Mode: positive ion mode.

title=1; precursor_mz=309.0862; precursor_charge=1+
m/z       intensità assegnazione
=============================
55.0544   5
59.0492   20
67.0541   7         C5H7+
79.0541   8         C6H7+
81.0697   14
93.0697   8
95.0852   6
99.0803   6
180.0805  7         C13H10N+ (C4H3NO4 lost)
205.0754  8         C14H9N2+ (C3H4O4 lost)
206.0834  29        C14H10N2+•
207.0908  8         C14H11N2+ (C3H2O4 lost)
235.0863  8         C15H11N2O+ (C2H2O3 lost)
263.0807  100       C16H11N2O2+ (CH2O2 lost)
273.1839  6
281.0914  21        C16H13N2O3+ (CO lost)
291.1947  13
309.0863  85        C17H13N2O4+ (precursor)
Annotation: Ion formula C17H13N2O4+; adduct and structure open. Estimated probability 1.00. RT = 301 s

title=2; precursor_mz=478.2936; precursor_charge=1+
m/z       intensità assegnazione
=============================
60.0807   8         C3H10N+
67.0541   5         C5H7+
81.0698   5         C6H9+
86.0962   21        C5H12N+
93.0696   6         C7H9+
95.0854   5         C7H11+
104.1068  100       C5H14NO+
105.0697  8         C8H9+
119.0853  6         C9H11+
121.1011  4         C9H13+
124.0426  31
124.9994  15        C2H6O4P+
159.1162  6         C12H15+
184.0731  37        C5H15NO4P+
319.2411  6
337.2513  14
460.2856  16
478.2941  15        C23H45NO7P+ (precursor)
Annotation: lysophosphatidylcholine; LPC 15:2; C23H44NO7P; [M+H]+. RT = 311 s

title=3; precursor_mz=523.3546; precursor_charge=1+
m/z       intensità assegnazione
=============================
70.0650   42        C4H8N+
72.0806   11        C4H10N+
75.0262   58        C3H7S+
81.0697   11        C6H9+
86.0963   23        C5H12N+
92.0528   11        C3H10NS+
93.0696   12        C7H9+
95.0854   14        C7H11+
105.0696  9         C8H9+
107.0854  11        C8H11+
116.0704  11        C5H10NO2+
145.1004  10        C11H13+
199.1482  8         C15H19+
209.1323  8
213.1230  41        C10H17N2O3+
323.2365  10        C15H35N2O3S+
351.2299  9         C16H35N2O4S+ (C13H16 lost)
478.2978  100       C27H44NO4S+ (C2H7N lost)
Annotation: Ion formula C29H51N2O4S+; adduct and structure open. Another ion of the same compound would help confirm this. Estimated probability 0.92. RT = 332 s

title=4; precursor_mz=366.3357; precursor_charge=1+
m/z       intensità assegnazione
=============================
55.0544   23        C4H7+
57.0701   5         C4H9+
67.0542   53        C5H7+
69.0698   30        C5H9+
79.0541   12        C6H7+
81.0697   46        C6H9+
83.0853   11        C6H11+
91.0678   7
93.0696   11        C7H9+
95.0854   42        C7H11+
97.1007   4         C7H13+
107.0854  7         C8H11+
109.1010  12        C8H13+
119.0852  4         C9H11+
121.1007  4         C9H13+
123.1164  4         C9H15+
307.2626  73        C20H35O2+ (C3H9N lost)
366.3357  100       C23H44NO2+ (precursor)
Annotation: Ion formula C23H44NO2+; adduct and structure open. Estimated probability 1.00. RT = 399 s

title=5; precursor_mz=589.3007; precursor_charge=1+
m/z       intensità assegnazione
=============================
120.0807  9         C8H10N+
124.0752  14        C7H10NO+
180.1019  65        C10H14NO2+
299.1392  37        C17H19N2O3+
301.1525  14        C14H23NO6+•
303.1692  23        C17H23N2O3+
318.1592  14        C20H20N3O+
332.1748  12        C21H22N3O+
333.1821  64        C21H23N3O+•
346.1895  100       C22H24N3O+
348.2057  39        C22H26N3O+
377.9144  8
406.2116  23        C24H28N3O3+ (C9H13NO3 lost)
421.2325  11        C22H33N2O6+ (C11H8N2 lost)
464.2167  92        C26H30N3O5+ (C7H11NO lost)
465.2244  58        C26H31N3O5+•
466.2316  36        C26H32N3O5+ (C7H9NO lost)
589.2996  86        C33H41N4O6+ (precursor)
Annotation: C33H41N4O6+; most likely C33H40N4O6 as [M+H]+. No structure assigned. Likely class: Tetrapyrroles and derivatives. Estimated probability 0.97. RT = 421 s.
Structure candidates for C33H40N4O6 [M+H]+, most likely first: CC=C1C(=Cc2[nH]c(C=C3N=C(CC4NC(=O)C(CC)=C4C)C(C)=C3CCC(=O)O)c(CCC(=O)O)c2C)NC(=O)C1C (in silico): 0.14; other: 0.86

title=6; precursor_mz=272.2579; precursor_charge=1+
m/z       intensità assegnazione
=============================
57.0700   14        C4H9+
60.9558   3
62.0601   100       C2H8NO+
69.0699   3
71.0853   8         C5H11+
81.0877   2
83.0854   3
85.1012   4
91.0672   6
95.0851   4
254.2474  3
255.2314  11        C16H31O2+ (NH3 lost)
272.2579  30        C16H34NO2+ (precursor)
Annotation: NAE 14:0, C16H33NO2, [M+H]+; N-acylethanolamine by its class-specific fragments. RT = 438 s

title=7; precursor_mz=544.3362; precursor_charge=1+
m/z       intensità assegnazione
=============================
60.0809   9         C3H10N+
67.0542   3
71.0728   3
86.0962   34        C5H12N+
95.0854   4
104.1068  100       C5H14NO+
108.8517  2
124.9997  12
140.8288  2
146.9813  11        C2H5NaO4P+
184.0731  63
226.7501  3
339.2892  4
485.2620  34        C23H43NaO7P+ (C3H9N lost)
526.3250  3
544.3364  33        C26H52NNaO7P+ (precursor)
Annotation: Lipid LPC 18:1 (C26H52NO7P, [M+Na]+); chains and positions are not fixed. Another ion of the same compound would help confirm this. Estimated probability 0.91. RT = 443 s

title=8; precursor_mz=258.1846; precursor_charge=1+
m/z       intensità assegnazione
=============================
83.0851   2         C6H11+ (C11H13NO lost)
86.0964   2         C5H12N+ (C12H12O lost)
102.9586  2
104.1068  4         C5H14NO+ (C12H10 lost)
174.0911  4         C11H12NO+ (C6H12 lost)
187.0992  5         C12H13NO+•
188.1062  7         C12H14NO+ (C5H10 lost)
200.1071  5         C13H14NO+ (C4H10 lost)
202.1217  4         C13H16NO+ (C4H8 lost)
212.1431  2         C15H18N+ (C2H6O lost)
214.1222  5         C14H16NO+ (C3H8 lost)
215.1298  19        C14H17NO+•
216.1376  3         C14H18NO+ (C3H6 lost)
228.1380  22        C15H18NO+ (C2H6 lost)
230.1539  5         C15H20NO+ (C2H4 lost)
242.1530  7         C16H20NO+ (CH4 lost)
243.1609  6         C16H21NO+•
258.1845  100       C17H24NO+ (precursor)
Annotation: Ion formula C17H24NO+; adduct and structure open. Estimated probability 0.99. RT = 456 s

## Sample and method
Organism or sample type: Mus musculus
Mass spectrometer: Q Exactive
Study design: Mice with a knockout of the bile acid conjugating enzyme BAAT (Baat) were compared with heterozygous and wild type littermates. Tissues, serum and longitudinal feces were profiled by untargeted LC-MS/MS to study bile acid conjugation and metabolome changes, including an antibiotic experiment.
Material: feces
Genotype: Baat knockout
Extract: 70% methanol
Title: BAAT knockout mouse metabolome
